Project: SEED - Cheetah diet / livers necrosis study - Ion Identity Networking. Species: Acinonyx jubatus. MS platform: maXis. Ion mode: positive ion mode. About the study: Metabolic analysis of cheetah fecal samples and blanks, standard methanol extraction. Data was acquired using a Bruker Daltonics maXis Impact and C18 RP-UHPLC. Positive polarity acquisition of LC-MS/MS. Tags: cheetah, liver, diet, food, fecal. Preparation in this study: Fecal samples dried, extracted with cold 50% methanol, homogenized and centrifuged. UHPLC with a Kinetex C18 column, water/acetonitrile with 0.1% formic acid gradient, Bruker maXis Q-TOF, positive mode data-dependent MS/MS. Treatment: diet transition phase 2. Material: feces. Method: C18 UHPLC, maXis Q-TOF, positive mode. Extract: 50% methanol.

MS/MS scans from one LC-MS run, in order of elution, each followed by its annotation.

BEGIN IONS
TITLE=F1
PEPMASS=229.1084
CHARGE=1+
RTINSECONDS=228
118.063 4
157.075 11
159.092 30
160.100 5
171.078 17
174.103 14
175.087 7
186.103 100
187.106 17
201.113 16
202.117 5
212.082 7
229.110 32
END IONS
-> Likely formula C12H12N4O ([M+H]+, ion C12H13N4O+). (p = 0.94).
Annotated peaks: 229.110: C12H13N4O+ precursor | 212.082: C12H10N3O+ (loss of NH3) | 201.113: C11H13N4+ (loss of CO) | 186.103: C11H12N3+ (loss of HNCO) | 175.087: C10H11N2O+ (loss of C2H2N2) | 174.103: C10H12N3+ (loss of C2HNO) | 171.078: C10H9N3+• | 159.092: C10H11N2+ (loss of C2H2N2O)

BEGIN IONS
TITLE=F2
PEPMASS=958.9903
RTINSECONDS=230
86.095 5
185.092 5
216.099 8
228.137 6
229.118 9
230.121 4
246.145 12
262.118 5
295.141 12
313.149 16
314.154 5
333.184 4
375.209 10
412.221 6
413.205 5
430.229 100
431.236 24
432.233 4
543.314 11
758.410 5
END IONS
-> No confident match or formula.

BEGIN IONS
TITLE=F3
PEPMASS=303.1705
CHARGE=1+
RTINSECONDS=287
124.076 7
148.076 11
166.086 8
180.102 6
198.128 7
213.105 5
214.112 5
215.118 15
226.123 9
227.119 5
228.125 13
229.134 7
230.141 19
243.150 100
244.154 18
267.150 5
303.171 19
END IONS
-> Ion formula C17H23N2O3+; adduct and structure open. May be an in-source fragment. (p = 1.00).
Annotated peaks: 303.171: C17H23N2O3+ precursor | 267.150: C17H19N2O+ (loss of 2 H2O) | 243.150: C15H19N2O+ (loss of C2H4O2) | 230.141: C14H18N2O+• | 229.134: C14H17N2O+ (loss of C3H6O2) | 228.125: C14H16N2O+• | 227.119: C14H15N2O+ (loss of C3H8O2) | 226.123: C15H16NO+ (loss of C2H7NO2) | 215.118: C13H15N2O+ (loss of C4H8O2) | 198.128: C14H16N+ (loss of C3H7NO3) | 180.102: C10H14NO2+ (loss of C7H9NO) | 166.086: C9H12NO2+ (loss of C8H11NO) | 148.076: C9H10NO+ (loss of C8H13NO2) | 124.076: C7H10NO+ (loss of C10H13NO2)

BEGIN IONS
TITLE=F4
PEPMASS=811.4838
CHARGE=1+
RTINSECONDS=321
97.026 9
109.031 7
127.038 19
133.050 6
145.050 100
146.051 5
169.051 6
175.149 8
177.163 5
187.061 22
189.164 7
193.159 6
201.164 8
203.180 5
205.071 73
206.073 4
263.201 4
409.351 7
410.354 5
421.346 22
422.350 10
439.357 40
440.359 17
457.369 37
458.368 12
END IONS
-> Likely formula C43H70O14 ([M+H]+, ion C43H71O14+). Class: Prenol lipids. (p = 0.94).
Annotated peaks: 457.369: C30H49O3+ | 439.357: C30H47O2+ | 421.346: C30H45O+ | 263.201: C17H27O2+ | 205.071: C8H13O6+ | 203.180: C15H23+ | 201.164: C15H21+ | 193.159: C13H21O+ | 189.164: C14H21+ | 187.061: C8H11O5+ | 177.163: C13H21+ | 175.149: C13H19+ | 169.051: C8H9O4+ | 145.050: C6H9O4+ | 133.050: C5H9O4+

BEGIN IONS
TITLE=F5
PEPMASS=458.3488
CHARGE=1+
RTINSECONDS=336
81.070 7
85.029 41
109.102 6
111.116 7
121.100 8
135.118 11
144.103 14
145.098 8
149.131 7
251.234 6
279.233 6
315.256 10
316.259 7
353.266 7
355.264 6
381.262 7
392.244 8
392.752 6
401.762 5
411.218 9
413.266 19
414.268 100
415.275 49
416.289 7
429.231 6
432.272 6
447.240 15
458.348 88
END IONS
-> [M+H]+ of CAR 18:1;O2, C25H47NO6 (rule-based lipid annotation).
Annotated peaks: 458.348: C25H48NO6+ precursor | 355.264: C24H35O2+ (loss of CH13NO4) | 144.103: C7H14NO2+ | 111.116: C8H15+ | 85.029: C4H5O2+ | 81.070: C6H9+

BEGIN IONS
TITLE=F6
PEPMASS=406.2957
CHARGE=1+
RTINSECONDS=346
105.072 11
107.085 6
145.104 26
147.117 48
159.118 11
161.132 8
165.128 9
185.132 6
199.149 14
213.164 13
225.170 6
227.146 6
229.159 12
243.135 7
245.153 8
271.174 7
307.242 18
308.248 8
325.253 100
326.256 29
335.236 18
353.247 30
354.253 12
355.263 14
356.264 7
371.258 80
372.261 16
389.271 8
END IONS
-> Likely formula C24H36O4 ([M+NH4]+, ion C24H40NO4+). Class: Steroids and steroid derivatives. (p = 0.96).
Candidates for C24H36O4 [M+NH4]+, with the chance of each: 45% 3,12-Diketocholanic acid, CC(CCC(=O)O)C1CCC2C3CCC4CC(=O)CCC4(C)C3CC(=O)C12C | 7% 3,7-Diketocholanic acid, CC(CCC(=O)O)C1CCC2C3C(=O)CC4CC(=O)CCC4(C)C3CCC12C | 48% none of these
Annotated peaks: 371.258: C24H35O3+ (loss of H2O + NH3) | 353.247: C24H33O2+ (loss of 2 H2O + NH3) | 325.253: C23H33O+ (loss of CH7NO3) | 307.242: C23H31+ (loss of CH9NO4) | 245.153: C16H21O2+ (loss of C8H19NO2) | 229.159: C16H21O+ (loss of C8H19NO3) | 213.164: C16H21+ (loss of C8H19NO4) | 199.149: C15H19+ | 185.132: C14H17+ | 165.128: C11H17O+ | 161.132: C12H17+ | 159.118: C12H15+ | 147.117: C11H15+ | 107.085: C8H11+

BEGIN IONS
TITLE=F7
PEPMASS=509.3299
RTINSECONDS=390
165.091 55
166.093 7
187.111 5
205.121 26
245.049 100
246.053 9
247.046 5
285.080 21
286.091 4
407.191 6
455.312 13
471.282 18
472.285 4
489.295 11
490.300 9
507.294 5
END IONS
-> No confident match or formula.

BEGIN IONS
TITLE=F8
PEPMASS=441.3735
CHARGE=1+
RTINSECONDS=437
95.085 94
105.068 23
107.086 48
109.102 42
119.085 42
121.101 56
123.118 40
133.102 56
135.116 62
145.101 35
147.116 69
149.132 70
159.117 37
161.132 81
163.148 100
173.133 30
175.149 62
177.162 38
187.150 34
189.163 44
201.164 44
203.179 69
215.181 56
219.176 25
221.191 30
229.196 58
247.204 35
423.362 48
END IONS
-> Ion formula C30H49O2+; adduct and structure open. Class: Prenol lipids. (p = 1.00).
Annotated peaks: 423.362: C30H47O+ (loss of H2O) | 229.196: C17H25+ | 221.191: C15H25O+ | 203.179: C15H23+ | 201.164: C15H21+ | 189.163: C14H21+ | 175.149: C13H19+ | 173.133: C13H17+ | 163.148: C12H19+ | 161.132: C12H17+ | 159.117: C12H15+ | 149.132: C11H17+ | 147.116: C11H15+ | 145.101: C11H13+ | 135.116: C10H15+ | 133.102: C10H13+ | 123.118: C9H15+ | 121.101: C9H13+ | 119.085: C9H11+ | 109.102: C8H13+ | 107.086: C8H11+ | 95.085: C7H11+

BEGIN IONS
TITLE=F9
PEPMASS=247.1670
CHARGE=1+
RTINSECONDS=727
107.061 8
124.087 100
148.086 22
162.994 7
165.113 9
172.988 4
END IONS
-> Ion formula C12H19N6+; adduct and structure open. Another ion of the same compound would help confirm this. (p = 0.92).
Annotated peaks: 165.113: C8H13N4+ (loss of C4H6N2) | 148.086: C8H10N3+ (loss of C4H9N3) | 124.087: C6H10N3+ (loss of C6H9N3) | 107.061: C6H7N2+ (loss of C6H12N4)
